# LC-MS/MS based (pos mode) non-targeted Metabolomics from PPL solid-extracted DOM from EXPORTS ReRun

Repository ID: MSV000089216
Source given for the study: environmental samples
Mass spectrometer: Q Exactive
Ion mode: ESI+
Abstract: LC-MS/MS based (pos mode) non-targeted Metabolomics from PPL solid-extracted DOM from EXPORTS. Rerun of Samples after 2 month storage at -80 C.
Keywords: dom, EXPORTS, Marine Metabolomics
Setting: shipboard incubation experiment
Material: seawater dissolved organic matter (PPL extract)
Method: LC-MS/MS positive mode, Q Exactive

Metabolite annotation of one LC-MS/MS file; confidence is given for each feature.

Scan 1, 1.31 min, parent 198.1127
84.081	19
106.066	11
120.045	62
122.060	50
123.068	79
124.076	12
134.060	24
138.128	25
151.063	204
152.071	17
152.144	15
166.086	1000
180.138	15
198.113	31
Likely formula C10H15NO3 ([M+H]+, ion C10H16NO3+).
Peaks:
  m/z 120.045 C7H6NO+ loss of C3H10O2
  m/z 122.060 C7H8NO+ loss of C3H8O2
  m/z 151.063 C8H9NO2+•
  m/z 166.086 C9H12NO2+ loss of CH4O
  m/z 198.113 C10H16NO3+ (precursor)

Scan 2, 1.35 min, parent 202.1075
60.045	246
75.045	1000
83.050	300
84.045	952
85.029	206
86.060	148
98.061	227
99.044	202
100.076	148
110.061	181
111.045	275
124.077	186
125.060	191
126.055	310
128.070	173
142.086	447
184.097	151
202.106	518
Unknown.

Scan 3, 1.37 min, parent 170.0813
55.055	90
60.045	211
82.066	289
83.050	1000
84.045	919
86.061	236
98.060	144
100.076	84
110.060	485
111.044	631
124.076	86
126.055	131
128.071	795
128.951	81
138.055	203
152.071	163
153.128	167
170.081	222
The ion is C8H12NO3+. Possibly formed in the source.
Peaks:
  m/z 55.055 C4H7+
  m/z 60.045 C2H6NO+
  m/z 82.066 C5H8N+ loss of C3H4O3
  m/z 83.050 C5H7O+ loss of C3H5NO2
  m/z 84.045 C4H6NO+ loss of C4H6O2
  m/z 86.061 C4H8NO+ loss of C4H4O2
  m/z 98.060 C5H8NO+ loss of C3H4O2
  m/z 100.076 C5H10NO+ loss of C3H2O2
  m/z 110.060 C6H8NO+ loss of C2H4O2
  m/z 111.044 C6H7O2+ loss of C2H5NO
  m/z 124.076 C7H10NO+ loss of CH2O2
  m/z 126.055 C6H8NO2+ loss of C2H4O
  m/z 128.071 C6H10NO2+ loss of C2H2O
  m/z 138.055 C7H8NO2+ loss of CH4O
  m/z 152.071 C8H10NO2+ loss of H2O
  m/z 170.081 C8H12NO3+ (precursor)

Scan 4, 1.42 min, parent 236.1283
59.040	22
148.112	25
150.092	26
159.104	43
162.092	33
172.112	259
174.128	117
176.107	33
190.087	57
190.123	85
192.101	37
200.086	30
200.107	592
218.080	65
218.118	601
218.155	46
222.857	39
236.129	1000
The ion is C13H18NO3+.
Peaks:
  m/z 148.112 C10H14N+ loss of C3H4O3
  m/z 150.092 C9H12NO+ loss of C4H6O2
  m/z 162.092 C10H12NO+ loss of C3H6O2
  m/z 172.112 C12H14N+ loss of CH2O2 + H2O
  m/z 174.128 C12H16N+ loss of CH2O3
  m/z 176.107 C11H14NO+ loss of C2H4O2
  m/z 190.087 C11H12NO2+ loss of C2H6O
  m/z 190.123 C12H16NO+ loss of CH2O2
  m/z 200.107 C13H14NO+ loss of 2 H2O
  m/z 218.118 C13H16NO2+ loss of H2O
  m/z 236.129 C13H18NO3+ (precursor)

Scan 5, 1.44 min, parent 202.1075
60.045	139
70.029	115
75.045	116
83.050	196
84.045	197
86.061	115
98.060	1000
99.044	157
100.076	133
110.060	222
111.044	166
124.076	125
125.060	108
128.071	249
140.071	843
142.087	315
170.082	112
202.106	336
The ion is C9H16NO4+.
Peaks:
  m/z 60.045 C2H6NO+
  m/z 70.029 C3H4NO+
  m/z 75.045 C3H7O2+
  m/z 83.050 C5H7O+
  m/z 84.045 C4H6NO+
  m/z 86.061 C4H8NO+
  m/z 98.060 C5H8NO+
  m/z 99.044 C5H7O2+
  m/z 100.076 C5H10NO+
  m/z 110.060 C6H8NO+ loss of C3H8O3
  m/z 111.044 C6H7O2+ loss of C3H9NO2
  m/z 124.076 C7H10NO+ loss of C2H6O3
  m/z 125.060 C7H9O2+ loss of C2H7NO2
  m/z 128.071 C6H10NO2+ loss of C3H6O2
  m/z 140.071 C7H10NO2+ loss of C2H6O2
  m/z 142.087 C7H12NO2+ loss of C2H4O2
  m/z 170.082 C8H12NO3+ loss of CH4O
  m/z 202.106 C9H16NO4+ (precursor)

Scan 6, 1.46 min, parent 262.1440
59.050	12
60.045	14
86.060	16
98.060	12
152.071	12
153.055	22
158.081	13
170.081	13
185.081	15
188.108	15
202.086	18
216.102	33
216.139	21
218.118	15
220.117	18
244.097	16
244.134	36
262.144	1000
The ion is C15H20NO3+.
Peaks:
  m/z 59.050 C3H7O+
  m/z 60.045 C2H6NO+
  m/z 86.060 C4H8NO+
  m/z 98.060 C5H8NO+
  m/z 152.071 C8H10NO2+
  m/z 153.055 C8H9O3+
  m/z 158.081 C7H12NO3+
  m/z 170.081 C8H12NO3+ loss of C7H8
  m/z 188.108 C12H14NO+ loss of C3H6O2
  m/z 202.086 C12H12NO2+ loss of C3H8O
  m/z 216.102 C13H14NO2+ loss of C2H6O
  m/z 216.139 C14H18NO+ loss of CH2O2
  m/z 218.118 C13H16NO2+ loss of C2H4O
  m/z 244.134 C15H18NO2+ loss of H2O
  m/z 262.144 C15H20NO3+ (precursor)

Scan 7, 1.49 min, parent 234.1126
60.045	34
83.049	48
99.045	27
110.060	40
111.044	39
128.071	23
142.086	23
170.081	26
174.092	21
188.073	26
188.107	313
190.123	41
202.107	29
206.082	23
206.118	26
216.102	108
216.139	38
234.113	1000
The ion is C13H16NO3+.
Peaks:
  m/z 60.045 C2H6NO+
  m/z 83.049 C5H7O+
  m/z 99.045 C5H7O2+
  m/z 110.060 C6H8NO+
  m/z 111.044 C6H7O2+
  m/z 128.071 C6H10NO2+
  m/z 142.086 C7H12NO2+ loss of C6H4O
  m/z 170.081 C8H12NO3+ loss of C5H4
  m/z 174.092 C11H12NO+ loss of C2H4O2
  m/z 188.107 C12H14NO+ loss of CH2O2
  m/z 190.123 C12H16NO+ loss of CO2
  m/z 206.082 C11H12NO3+ loss of C2H4
  m/z 206.118 C12H16NO2+ loss of CO
  m/z 216.102 C13H14NO2+ loss of H2O
  m/z 234.113 C13H16NO3+ (precursor)

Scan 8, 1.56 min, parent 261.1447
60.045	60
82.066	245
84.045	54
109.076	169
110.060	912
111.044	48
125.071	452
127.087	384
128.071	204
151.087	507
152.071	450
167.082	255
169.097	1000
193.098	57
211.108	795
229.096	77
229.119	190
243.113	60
Likely formula C11H20N2O5 ([M+H]+, ion C11H21N2O5+). Likely class: Organooxygen compounds.
Peaks:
  m/z 60.045 C2H6NO+
  m/z 82.066 C5H8N+
  m/z 84.045 C4H6NO+
  m/z 109.076 C6H9N2+
  m/z 110.060 C6H8NO+
  m/z 111.044 C6H7O2+
  m/z 125.071 C6H9N2O+
  m/z 127.087 C6H11N2O+
  m/z 128.071 C6H10NO2+
  m/z 151.087 C8H11N2O+
  m/z 152.071 C8H10NO2+
  m/z 167.082 C8H11N2O2+ loss of C3H10O3
  m/z 169.097 C8H13N2O2+ loss of C3H8O3
  m/z 193.098 C10H13N2O2+ loss of CH8O3
  m/z 211.108 C10H15N2O3+ loss of CH6O2
  m/z 229.119 C10H17N2O4+ loss of CH4O

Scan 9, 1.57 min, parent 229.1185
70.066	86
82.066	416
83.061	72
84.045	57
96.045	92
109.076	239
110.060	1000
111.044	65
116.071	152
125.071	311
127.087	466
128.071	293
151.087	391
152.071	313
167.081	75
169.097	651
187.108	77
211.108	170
The ion is C10H17N2O4+.
Peaks:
  m/z 70.066 C4H8N+
  m/z 82.066 C5H8N+
  m/z 83.061 C4H7N2+
  m/z 84.045 C4H6NO+
  m/z 96.045 C5H6NO+
  m/z 109.076 C6H9N2+
  m/z 110.060 C6H8NO+
  m/z 111.044 C6H7O2+
  m/z 116.071 C5H10NO2+
  m/z 125.071 C6H9N2O+
  m/z 127.087 C6H11N2O+
  m/z 128.071 C6H10NO2+
  m/z 151.087 C8H11N2O+ loss of C2H6O3
  m/z 152.071 C8H10NO2+ loss of C2H7NO2
  m/z 167.081 C8H11N2O2+ loss of C2H6O2
  m/z 169.097 C8H13N2O2+ loss of C2H4O2
  m/z 187.108 C8H15N2O3+ loss of C2H2O
  m/z 211.108 C10H15N2O3+ loss of H2O

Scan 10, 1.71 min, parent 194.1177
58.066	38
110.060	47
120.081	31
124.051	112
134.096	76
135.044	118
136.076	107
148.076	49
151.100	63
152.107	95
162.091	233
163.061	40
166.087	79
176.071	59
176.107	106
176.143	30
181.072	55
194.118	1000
The ion is C11H16NO2+.
Peaks:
  m/z 58.066 C3H8N+
  m/z 110.060 C6H8NO+ loss of C5H8O
  m/z 120.081 C8H10N+ loss of C3H6O2
  m/z 134.096 C9H12N+ loss of C2H4O2
  m/z 135.044 C8H7O2+ loss of C3H9N
  m/z 136.076 C8H10NO+ loss of C3H6O
  m/z 148.076 C9H10NO+ loss of C2H6O
  m/z 151.100 C9H13NO+•
  m/z 152.107 C9H14NO+ loss of C2H2O
  m/z 162.091 C10H12NO+ loss of CH4O
  m/z 166.087 C9H12NO2+ loss of C2H4
  m/z 176.107 C11H14NO+ loss of H2O
  m/z 194.118 C11H16NO2+ (precursor)

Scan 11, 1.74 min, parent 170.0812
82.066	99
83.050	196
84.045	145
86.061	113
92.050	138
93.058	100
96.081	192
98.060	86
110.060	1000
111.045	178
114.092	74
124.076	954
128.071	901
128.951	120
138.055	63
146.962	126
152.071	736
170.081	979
The ion is C8H12NO3+.
Peaks:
  m/z 82.066 C5H8N+ loss of C3H4O3
  m/z 83.050 C5H7O+ loss of C3H5NO2
  m/z 84.045 C4H6NO+ loss of C4H6O2
  m/z 86.061 C4H8NO+ loss of C4H4O2
  m/z 92.050 C6H6N+ loss of C2H6O3
  m/z 93.058 C6H7N+•
  m/z 96.081 C6H10N+ loss of C2H2O3
  m/z 98.060 C5H8NO+ loss of C3H4O2
  m/z 110.060 C6H8NO+ loss of C2H4O2
  m/z 111.045 C6H7O2+ loss of C2H5NO
  m/z 114.092 C6H12NO+ loss of C2O2
  m/z 124.076 C7H10NO+ loss of CH2O2
  m/z 128.071 C6H10NO2+ loss of C2H2O
  m/z 138.055 C7H8NO2+ loss of CH4O
  m/z 152.071 C8H10NO2+ loss of H2O
  m/z 170.081 C8H12NO3+ (precursor)

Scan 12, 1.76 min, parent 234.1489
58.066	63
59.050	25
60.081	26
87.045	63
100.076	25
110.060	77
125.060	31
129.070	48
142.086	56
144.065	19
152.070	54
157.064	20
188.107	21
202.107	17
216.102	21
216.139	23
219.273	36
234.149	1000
The ion is C14H20NO2+.
Peaks:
  m/z 58.066 C3H8N+
  m/z 59.050 C3H7O+
  m/z 60.081 C3H10N+
  m/z 87.045 C4H7O2+
  m/z 100.076 C5H10NO+
  m/z 110.060 C6H8NO+
  m/z 125.060 C7H9O2+
  m/z 129.070 C10H9+
  m/z 142.086 C7H12NO2+ loss of C7H8
  m/z 152.070 C8H10NO2+ loss of C6H10
  m/z 188.107 C12H14NO+ loss of C2H6O
  m/z 216.139 C14H18NO+ loss of H2O
  m/z 234.149 C14H20NO2+ (precursor)
